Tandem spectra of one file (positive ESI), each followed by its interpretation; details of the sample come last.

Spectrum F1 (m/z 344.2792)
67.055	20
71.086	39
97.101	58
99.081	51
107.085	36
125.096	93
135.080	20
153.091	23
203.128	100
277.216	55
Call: Main product ions: 277.216 C18H29O2+, 203.128 C10H19O4+, 125.096 C8H13O+, 97.101 C7H13+. The ion is C19H38NO4+. Likely class: Fatty Acyls. Estimated probability 0.97. RT = 373 s

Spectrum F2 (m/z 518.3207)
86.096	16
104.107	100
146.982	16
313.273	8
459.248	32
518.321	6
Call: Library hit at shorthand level: LPC 16:0 | C24H50NO7P | [M+Na]+. RT = 373 s

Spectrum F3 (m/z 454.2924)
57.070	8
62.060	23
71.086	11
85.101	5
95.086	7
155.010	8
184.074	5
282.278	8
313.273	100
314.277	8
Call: Peaks explained: 313.273 C19H37O3+, 62.060 C2H8NO+. Fragments are those of a lysophosphatidylethanolamine. Mass fits LPE 16:0, C21H44NO7P, as [M+H]+. RT = 373 s

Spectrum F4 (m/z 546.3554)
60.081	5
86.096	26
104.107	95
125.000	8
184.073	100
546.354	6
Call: Fragments: 184.073 C5H15NO4P+, 104.107 C5H14NO+. [M+H]+ of LPC 20:3, C28H52NO7P (rule-based lipid annotation). RT = 374 s

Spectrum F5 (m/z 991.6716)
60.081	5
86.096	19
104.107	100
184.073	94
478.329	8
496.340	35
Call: Peaks explained: 496.340 C24H51NO7P+, 184.073 C5H15NO4P+, 104.107 C5H14NO+, 86.096 C5H12N+. The ion is C48H101N2O14P2+. Likely class: Glycerophospholipids. Estimated probability 0.98. RT = 374 s

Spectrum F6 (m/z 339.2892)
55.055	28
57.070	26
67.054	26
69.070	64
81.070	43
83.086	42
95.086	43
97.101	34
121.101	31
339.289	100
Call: Peaks explained: 95.086 C7H11+, 81.070 C6H9+, 69.070 C5H9+. C21H39O3+; most likely C21H40O4 as [M+H-H2O]+. No structure assigned. Estimated probability 0.98. RT = 375 s

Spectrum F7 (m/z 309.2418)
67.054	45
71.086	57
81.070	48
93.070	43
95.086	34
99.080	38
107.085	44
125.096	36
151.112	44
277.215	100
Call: Main product ions: 277.215 C18H29O2+, 81.070 C6H9+, 71.086 C5H11+. Level 3: related to FA 18:3;O, with +CH2 (+14.0157 Da). Ion C19H33O3+, neutral C19H32O3. Most simply one more CH2 (methylated form or homolog), position undetermined. Treat the relationship as a lead only. RT = 376 s

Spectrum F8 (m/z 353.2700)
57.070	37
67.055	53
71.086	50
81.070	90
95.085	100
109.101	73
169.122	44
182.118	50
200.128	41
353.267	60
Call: Assigned ions: 95.085 C7H11+, 81.070 C6H9+. The ion is C21H37O4+. Estimated probability 1.00. RT = 377 s

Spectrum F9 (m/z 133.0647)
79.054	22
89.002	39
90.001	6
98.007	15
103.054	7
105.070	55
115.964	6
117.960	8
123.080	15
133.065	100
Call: Peaks explained: 105.070 C8H9+, 103.054 C8H7+, 79.054 C6H7+. The ion is C9H9O+. Estimated probability 1.00. RT = 379 s

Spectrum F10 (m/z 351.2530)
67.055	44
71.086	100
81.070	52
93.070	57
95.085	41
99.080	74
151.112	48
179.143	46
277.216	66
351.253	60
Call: Peaks explained: 277.216 C18H29O2+, 99.080 C6H11O+, 93.070 C7H9+, 71.086 C5H11+. The ion is C21H35O4+. Estimated probability 1.00. RT = 380 s

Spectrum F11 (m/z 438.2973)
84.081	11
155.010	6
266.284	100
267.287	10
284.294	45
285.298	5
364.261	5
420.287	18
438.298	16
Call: Fragment formulas: 420.287 C21H43NO5P+, 284.294 C18H38NO+, 266.284 C18H36N+, 84.081 C5H10N+. LPE O-16:1, C21H44NO6P, [M+H]+ (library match). RT = 381 s

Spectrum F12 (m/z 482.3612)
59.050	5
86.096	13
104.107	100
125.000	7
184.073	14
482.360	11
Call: Diagnostic: 184.073 phosphocholine head group, 104.107 choline. LPC O-16:0, C24H52NO6P, [M+H]+ (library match). RT = 382 s

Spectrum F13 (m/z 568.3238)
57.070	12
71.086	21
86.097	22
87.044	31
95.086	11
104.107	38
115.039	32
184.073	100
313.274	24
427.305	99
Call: Assigned ions: 427.305 C24H43O6+, 313.274 C19H37O3+, 184.073 C5H15NO4P+, 115.039 C5H7O3+, 104.107 C5H14NO+, 87.044 C4H7O2+. The ion is C26H51NO10P+. Estimated probability 1.00. RT = 383 s

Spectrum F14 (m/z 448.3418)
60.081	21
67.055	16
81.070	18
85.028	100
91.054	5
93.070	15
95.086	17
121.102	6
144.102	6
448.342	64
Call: Peaks explained: 85.028 C4H5O2+, 81.070 C6H9+, 60.081 C3H10N+. [M+H]+ of CAR 20:4, C27H45NO4; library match, given at the level the spectrum supports. RT = 385 s

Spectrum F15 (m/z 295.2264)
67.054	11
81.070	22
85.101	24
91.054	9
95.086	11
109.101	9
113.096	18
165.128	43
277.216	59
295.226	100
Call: The ion is C18H31O3+. Estimated probability 1.00. RT = 386 s

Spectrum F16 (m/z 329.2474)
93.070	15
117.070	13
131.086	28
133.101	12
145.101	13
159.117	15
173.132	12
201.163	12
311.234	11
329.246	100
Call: The ion is C22H33O2+. Estimated probability 1.00. RT = 387 s

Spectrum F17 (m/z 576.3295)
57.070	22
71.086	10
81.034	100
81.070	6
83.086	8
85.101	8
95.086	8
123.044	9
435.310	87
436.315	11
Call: Fragments: 435.310 C26H43O5+, 123.044 C7H7O2+, 83.086 C6H11+, 81.034 C5H5O+, 71.086 C5H11+, 57.070 C4H9+. The ion is C28H51NO9P+. Likely class: Glycerophospholipids. Estimated probability 0.90. RT = 388 s

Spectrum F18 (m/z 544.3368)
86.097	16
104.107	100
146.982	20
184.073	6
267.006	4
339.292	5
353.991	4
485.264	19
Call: Neutral losses: C3H9N (trimethylamine) to 485.264. Characteristic ions: 104.107 choline. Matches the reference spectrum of LPC 18:1: C26H52NO7P, ion [M+Na]+. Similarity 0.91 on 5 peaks. RT = 388 s

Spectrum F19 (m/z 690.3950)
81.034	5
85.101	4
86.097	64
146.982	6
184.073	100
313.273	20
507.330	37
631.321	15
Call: Assigned ions: 631.321 C29H53NaO11P+, 313.273 C19H37O3+, 146.982 C2H5NaO4P+, 86.097 C5H12N+, 85.101 C6H13+, 81.034 C5H5O+. The ion is C32H62NNaO11P+. Estimated probability 0.97. RT = 389 s

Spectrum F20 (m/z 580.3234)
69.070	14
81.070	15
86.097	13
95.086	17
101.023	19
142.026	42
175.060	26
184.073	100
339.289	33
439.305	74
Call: Peaks explained: 439.305 C25H43O6+, 184.073 C5H15NO4P+, 142.026 C2H9NO4P+. The ion is C27H51NO10P+. Estimated probability 0.99. RT = 389 s

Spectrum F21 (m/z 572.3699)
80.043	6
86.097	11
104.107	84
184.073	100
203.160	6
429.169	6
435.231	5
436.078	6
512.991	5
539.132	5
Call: Fragment formulas: 184.073 C5H15NO4P+, 104.107 C5H14NO+, 86.097 C5H12N+. [M+H]+ of LPC 22:4, C30H54NO7P (rule-based lipid annotation). RT = 390 s

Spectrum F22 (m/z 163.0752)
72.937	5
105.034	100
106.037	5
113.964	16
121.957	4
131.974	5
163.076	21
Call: The ion is C10H11O2+. Estimated probability 0.92. RT = 391 s.
Structure candidates, most likely first: 0.30 Benzoylacetone, CC(=O)CC(=O)c1ccccc1 as [M+H]+ | 0.06 Allyl benzoate, C=CCOC(=O)c1ccccc1 as [M+H]+ | 0.05 2-hydroxypropyl benzoate, CC(O)COC(=O)c1ccccc1 as [M+H-H2O]+ | 0.03 3-hydroxypropyl benzoate, O=C(OCCCO)c1ccccc1 as [M+H-H2O]+ | 0.56 other

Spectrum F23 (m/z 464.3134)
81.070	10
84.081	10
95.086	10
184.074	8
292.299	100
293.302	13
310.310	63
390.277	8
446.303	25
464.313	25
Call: Assigned ions: 310.310 C20H40NO+, 292.299 C20H38N+. C23H47NO6P+; most likely C23H46NO6P as [M+H]+. No structure assigned. Estimated probability 0.98. RT = 391 s.
Structure candidates for C23H46NO6P [M+H]+, most likely first: 0.13 CCCCCC=CCC=CCCCCCCCCNCCOP(=O)(O)OCC(O)CO (in silico) | 0.87 other

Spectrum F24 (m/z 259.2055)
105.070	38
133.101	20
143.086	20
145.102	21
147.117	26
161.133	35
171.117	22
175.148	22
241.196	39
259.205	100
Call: Peaks explained: 241.196 C18H25+, 161.133 C12H17+, 147.117 C11H15+, 105.070 C8H9+. The ion is C18H27O+. Estimated probability 1.00. RT = 392 s

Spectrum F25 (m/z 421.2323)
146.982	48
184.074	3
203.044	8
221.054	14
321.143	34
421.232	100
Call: Peaks explained: 321.143 C12H27NaO6P+, 221.054 C6H15NaO5P+, 203.044 C6H13NaO4P+, 146.982 C2H5NaO4P+. C18H39NaO7P+; most likely C18H39O7P as [M+Na]+. No structure assigned. Likely class: Organic phosphoric acids and derivatives. Estimated probability 0.99. RT = 393 s.
Structure candidates for C18H39O7P [M+Na]+, most likely first: 0.17 Tri(butoxyethyl)phosphate, CCCCOCCOP(=O)(OCCOCCCC)OCCOCCCC | 0.83 other

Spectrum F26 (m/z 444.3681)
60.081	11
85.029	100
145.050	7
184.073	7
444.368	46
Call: Fragments: 145.050 C6H9O4+, 85.029 C4H5O2+, 60.081 C3H10N+. [M+H]+ of CAR 18:0;O, C25H49NO5 (rule-based lipid annotation). RT = 393 s

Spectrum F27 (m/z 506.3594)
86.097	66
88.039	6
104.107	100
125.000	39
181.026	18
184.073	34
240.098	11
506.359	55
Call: Lipid LPC O-18:2 (C26H52NO6P, [M+H]+); chains and positions are not fixed. Estimated probability 0.92. RT = 394 s

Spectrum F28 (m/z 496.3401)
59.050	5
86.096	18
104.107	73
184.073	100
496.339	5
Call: Peaks explained: 184.073 C5H15NO4P+, 104.107 C5H14NO+, 86.096 C5H12N+, 59.050 C3H7O+. Lipid: LPC 16:0 (C24H50NO7P, [M+H]+). RT = 396 s

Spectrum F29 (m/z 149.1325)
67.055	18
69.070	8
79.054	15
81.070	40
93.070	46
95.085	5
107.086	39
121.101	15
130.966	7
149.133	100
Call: Fragment formulas: 107.086 C8H11+, 93.070 C7H9+, 81.070 C6H9+. The ion is C11H17+. Estimated probability 1.00. RT = 398 s

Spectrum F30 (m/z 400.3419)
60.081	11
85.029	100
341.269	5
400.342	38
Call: Fragments: 341.269 C20H37O4+, 85.029 C4H5O2+, 60.081 C3H10N+. The ion is C23H46NO4+. Likely class: Fatty Acyls. Estimated probability 1.00. RT = 398 s

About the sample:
Organism: Mus musculus
Mass spectrometer: Q Exactive
Preparation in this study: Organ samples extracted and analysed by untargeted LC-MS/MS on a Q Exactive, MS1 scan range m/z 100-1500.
Sample metadata: sex: female; material: heart
Study: ABX 3D Mouse Plates 22-28
